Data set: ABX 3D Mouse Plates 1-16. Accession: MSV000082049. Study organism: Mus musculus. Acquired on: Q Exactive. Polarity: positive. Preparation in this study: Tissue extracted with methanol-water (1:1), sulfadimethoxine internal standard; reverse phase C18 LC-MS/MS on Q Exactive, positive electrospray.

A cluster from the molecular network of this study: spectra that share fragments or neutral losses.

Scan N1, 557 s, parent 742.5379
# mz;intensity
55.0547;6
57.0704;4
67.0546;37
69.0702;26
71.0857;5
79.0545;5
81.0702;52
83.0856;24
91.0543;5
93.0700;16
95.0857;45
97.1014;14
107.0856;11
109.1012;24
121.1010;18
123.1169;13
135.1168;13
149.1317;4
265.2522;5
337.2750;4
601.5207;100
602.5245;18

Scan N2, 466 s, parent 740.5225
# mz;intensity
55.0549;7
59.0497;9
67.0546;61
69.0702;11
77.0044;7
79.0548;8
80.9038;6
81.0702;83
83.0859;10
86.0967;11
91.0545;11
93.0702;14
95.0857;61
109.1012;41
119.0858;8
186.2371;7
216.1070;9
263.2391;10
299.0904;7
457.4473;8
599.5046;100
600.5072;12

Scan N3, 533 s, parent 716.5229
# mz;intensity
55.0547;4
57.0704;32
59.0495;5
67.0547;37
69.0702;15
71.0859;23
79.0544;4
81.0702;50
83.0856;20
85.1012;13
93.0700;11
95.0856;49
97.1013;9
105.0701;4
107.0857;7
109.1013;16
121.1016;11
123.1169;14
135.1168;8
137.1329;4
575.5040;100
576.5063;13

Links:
N1 = N3 +C2H2 (26.0150)
N1 = N2 +H2 (2.0154)

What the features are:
N1: Fragments: 601.5207 C39H69O4+, 81.0702 C6H9+. PE 36:3, C41H76NO8P, [M+H]+; phosphatidylethanolamine by its class-specific fragments.
N3: Level 3: PE 34:2 | C39H74NO8P | [M+H]+.
N2: Lipid: PE 36:4 (C41H74NO8P, [M+H]+).
